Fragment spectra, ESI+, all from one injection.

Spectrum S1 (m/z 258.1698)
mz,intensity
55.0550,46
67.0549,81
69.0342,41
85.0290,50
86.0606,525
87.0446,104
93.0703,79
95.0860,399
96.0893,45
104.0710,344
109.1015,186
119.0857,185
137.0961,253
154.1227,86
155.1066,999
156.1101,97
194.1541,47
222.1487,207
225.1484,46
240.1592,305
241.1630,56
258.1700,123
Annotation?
Likely formula C13H23NO4 ([M+H]+, ion C13H24NO4+). Estimated probability 0.89. It comes off at 3.3 min.

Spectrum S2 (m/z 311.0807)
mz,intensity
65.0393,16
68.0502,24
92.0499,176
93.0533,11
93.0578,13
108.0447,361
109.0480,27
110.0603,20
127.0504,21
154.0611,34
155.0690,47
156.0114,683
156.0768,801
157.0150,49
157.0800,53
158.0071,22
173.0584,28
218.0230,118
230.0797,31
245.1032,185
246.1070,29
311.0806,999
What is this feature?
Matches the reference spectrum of Sulfadimethoxine. Formula C12H14N4O4S, ion [M+H]+, structure COc1cc(NS(=O)(=O)c2ccc(N)cc2)nc(OC)n1. Alternative with the same formula: Sulfadoxine (COc1ncnc(NS(=O)(=O)c2ccc(N)cc2)c1OC). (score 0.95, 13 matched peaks). It comes off at 3.4 min.

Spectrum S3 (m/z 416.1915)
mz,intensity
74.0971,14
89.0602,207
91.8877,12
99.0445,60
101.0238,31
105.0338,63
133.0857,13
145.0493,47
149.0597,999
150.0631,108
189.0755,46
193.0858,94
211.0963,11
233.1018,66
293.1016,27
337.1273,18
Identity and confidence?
Likely formula C19H26O9 ([M+NH4]+, ion C19H30NO9+). Likely class: Benzene and substituted derivatives. Estimated probability 0.99. It comes off at 3.8 min.
Structure candidates for C19H26O9 [M+NH4]+, most likely first: O=C(CCC(=O)OCCOCCOC(=O)c1ccccc1)OCCOCCO (in silico) 0.21; something else 0.79

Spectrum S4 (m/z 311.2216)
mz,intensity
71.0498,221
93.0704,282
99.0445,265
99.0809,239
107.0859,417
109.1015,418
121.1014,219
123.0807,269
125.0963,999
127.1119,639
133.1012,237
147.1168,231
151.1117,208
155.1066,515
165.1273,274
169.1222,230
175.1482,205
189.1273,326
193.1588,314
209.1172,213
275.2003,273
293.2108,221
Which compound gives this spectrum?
The ion is C18H31O4+. Estimated probability 1.00. It comes off at 3.5 min.

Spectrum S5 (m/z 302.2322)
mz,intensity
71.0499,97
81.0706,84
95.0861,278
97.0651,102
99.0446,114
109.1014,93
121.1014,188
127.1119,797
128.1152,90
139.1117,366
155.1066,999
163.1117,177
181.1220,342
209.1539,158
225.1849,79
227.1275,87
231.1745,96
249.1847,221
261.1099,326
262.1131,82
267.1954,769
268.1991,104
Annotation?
Likely formula C16H28O4 ([M+NH4]+, ion C16H32NO4+). Estimated probability 0.97. It comes off at 3.8 min.

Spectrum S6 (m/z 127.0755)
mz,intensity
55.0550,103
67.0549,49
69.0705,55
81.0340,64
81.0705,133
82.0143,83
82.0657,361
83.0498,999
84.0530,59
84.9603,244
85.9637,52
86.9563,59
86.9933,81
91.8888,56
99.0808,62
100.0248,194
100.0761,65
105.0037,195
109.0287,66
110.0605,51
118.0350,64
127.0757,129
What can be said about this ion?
The ion is C7H11O2+. Possibly formed in the source. Estimated probability 0.98. It comes off at 3.4 min.

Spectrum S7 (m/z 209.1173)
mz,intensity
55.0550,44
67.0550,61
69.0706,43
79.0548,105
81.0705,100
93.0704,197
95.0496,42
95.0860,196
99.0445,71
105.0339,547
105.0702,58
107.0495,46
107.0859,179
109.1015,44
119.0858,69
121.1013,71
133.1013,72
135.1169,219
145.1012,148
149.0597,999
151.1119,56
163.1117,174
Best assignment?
The ion is C12H17O3+. Estimated probability 1.00. May be an in-source fragment of S4. It comes off at 3.5 min.

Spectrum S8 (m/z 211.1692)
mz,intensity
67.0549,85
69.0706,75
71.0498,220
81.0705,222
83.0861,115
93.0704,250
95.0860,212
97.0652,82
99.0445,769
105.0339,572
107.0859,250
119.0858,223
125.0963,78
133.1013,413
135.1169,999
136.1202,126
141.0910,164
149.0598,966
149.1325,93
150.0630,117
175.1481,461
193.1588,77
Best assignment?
Likely formula C13H22O2 ([M+H]+, ion C13H23O2+). Estimated probability 0.98. It comes off at 3.7 min.

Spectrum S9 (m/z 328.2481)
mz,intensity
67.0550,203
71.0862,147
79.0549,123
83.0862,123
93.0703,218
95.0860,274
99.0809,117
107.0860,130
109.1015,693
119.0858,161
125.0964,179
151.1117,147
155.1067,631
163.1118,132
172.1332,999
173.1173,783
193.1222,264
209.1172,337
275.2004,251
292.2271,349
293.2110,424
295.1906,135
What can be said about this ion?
The ion is C18H34NO4+. Estimated probability 1.00. It comes off at 3.7 min.

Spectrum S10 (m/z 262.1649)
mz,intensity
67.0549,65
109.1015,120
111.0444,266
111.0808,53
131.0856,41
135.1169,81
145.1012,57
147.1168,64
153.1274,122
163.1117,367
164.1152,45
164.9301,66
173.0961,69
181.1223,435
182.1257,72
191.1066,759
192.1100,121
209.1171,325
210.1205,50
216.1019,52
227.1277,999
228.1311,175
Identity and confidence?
Likely formula C12H20O5 ([M+NH4]+, ion C12H24NO5+). Estimated probability 0.99. It comes off at 3.3 min.
Structure candidates for C12H20O5 [M+NH4]+, most likely first: 4-Oxododecanedioic acid, O=C(O)CCCCCCCC(=O)CCC(=O)O 0.30; 6-Oxododecanedioic acid, O=C(O)CCCCCC(=O)CCCCC(=O)O 0.04; something else 0.66

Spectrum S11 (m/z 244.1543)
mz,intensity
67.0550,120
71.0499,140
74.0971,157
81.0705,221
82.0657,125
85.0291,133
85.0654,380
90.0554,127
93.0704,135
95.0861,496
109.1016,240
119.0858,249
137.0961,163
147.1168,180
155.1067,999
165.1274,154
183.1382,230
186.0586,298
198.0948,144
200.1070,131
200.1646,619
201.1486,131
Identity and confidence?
The ion is C12H22NO4+. Estimated probability 0.98. It comes off at 3.4 min.

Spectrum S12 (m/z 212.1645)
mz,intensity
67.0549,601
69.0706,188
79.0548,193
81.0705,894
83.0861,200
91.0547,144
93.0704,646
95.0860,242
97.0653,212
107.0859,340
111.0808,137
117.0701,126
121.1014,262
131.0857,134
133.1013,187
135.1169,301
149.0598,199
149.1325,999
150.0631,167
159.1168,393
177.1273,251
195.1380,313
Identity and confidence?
The ion is C12H22NO2+. Estimated probability 1.00. It comes off at 3.6 min.

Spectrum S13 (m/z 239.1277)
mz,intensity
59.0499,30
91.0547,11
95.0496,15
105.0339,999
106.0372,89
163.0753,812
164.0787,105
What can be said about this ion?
Likely formula C13H18O4 ([M+H]+, ion C13H19O4+). Likely class: Benzene and substituted derivatives. Estimated probability 0.96. It comes off at 3.7 min.

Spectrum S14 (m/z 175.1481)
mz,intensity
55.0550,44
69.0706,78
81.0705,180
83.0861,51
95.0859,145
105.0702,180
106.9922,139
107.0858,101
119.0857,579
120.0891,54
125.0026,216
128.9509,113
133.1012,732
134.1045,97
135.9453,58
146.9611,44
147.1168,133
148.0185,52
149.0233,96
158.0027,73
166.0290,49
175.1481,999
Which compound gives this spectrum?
The ion is C13H19+. Estimated probability 1.00. It comes off at 3.7 min.

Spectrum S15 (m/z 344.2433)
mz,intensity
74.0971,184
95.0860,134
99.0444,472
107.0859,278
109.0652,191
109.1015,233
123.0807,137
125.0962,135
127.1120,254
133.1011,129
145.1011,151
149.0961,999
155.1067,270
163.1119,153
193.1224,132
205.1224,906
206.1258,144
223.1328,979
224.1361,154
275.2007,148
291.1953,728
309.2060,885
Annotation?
Likely formula C18H30O5 ([M+NH4]+, ion C18H34NO5+). Estimated probability 0.97. It comes off at 3.8 min.

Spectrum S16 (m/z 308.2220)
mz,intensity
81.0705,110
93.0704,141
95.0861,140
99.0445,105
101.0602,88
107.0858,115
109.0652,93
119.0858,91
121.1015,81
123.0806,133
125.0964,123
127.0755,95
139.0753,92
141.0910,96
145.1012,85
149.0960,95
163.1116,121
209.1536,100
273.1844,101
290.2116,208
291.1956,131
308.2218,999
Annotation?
The ion is C18H30NO3+. Estimated probability 0.98. It comes off at 3.5 min.

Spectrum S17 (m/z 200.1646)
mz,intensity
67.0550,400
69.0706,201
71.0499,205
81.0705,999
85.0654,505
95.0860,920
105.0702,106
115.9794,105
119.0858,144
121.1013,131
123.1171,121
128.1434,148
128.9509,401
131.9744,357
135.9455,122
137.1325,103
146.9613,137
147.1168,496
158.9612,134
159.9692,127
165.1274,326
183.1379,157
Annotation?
The ion is C11H22NO2+. Estimated probability 0.96. It comes off at 3.4 min.

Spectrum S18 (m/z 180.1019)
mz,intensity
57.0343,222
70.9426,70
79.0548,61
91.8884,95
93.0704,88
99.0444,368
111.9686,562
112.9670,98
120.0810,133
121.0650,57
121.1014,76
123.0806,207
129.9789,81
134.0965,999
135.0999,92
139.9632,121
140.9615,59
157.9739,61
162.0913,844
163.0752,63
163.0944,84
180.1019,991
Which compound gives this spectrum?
Likely formula C10H13NO2 ([M+H]+, ion C10H14NO2+). Estimated probability 0.94. It comes off at 3.3 min.

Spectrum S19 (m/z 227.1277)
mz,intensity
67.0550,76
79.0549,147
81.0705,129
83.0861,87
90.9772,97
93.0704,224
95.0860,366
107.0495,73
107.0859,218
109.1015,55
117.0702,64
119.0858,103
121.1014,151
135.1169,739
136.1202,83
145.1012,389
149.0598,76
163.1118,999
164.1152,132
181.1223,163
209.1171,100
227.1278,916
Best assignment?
Likely formula C12H18O4 ([M+H]+, ion C12H19O4+). Estimated probability 0.92. It comes off at 3.5 min.

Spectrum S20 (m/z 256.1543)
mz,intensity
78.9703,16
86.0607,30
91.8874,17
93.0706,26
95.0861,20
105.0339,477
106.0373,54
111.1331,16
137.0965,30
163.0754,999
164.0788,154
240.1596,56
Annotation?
Likely formula C13H18O4 ([M+NH4]+, ion C13H22NO4+). Estimated probability 0.99. It comes off at 3.7 min.
Structure candidates for C13H18O4 [M+NH4]+, most likely first: 1-(1-hydroxypropan-2-yloxy)propan-2-yl benzoate, CC(CO)OCC(C)OC(=O)c1ccccc1 0.13; 1-(2-hydroxypropoxy)propan-2-yl benzoate, CC(O)COCC(C)OC(=O)c1ccccc1 0.10; 2-(2-hydroxypropoxy)propyl benzoate, CC(O)COC(C)COC(=O)c1ccccc1 0.08; 2-(1-hydroxypropan-2-yloxy)propyl benzoate, CC(CO)OC(C)COC(=O)c1ccccc1 0.05; something else 0.64

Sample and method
Organism: Homo sapiens
MS platform: Q Exactive
Study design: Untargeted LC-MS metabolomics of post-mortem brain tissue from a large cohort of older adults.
Material: brain tissue
Dataset: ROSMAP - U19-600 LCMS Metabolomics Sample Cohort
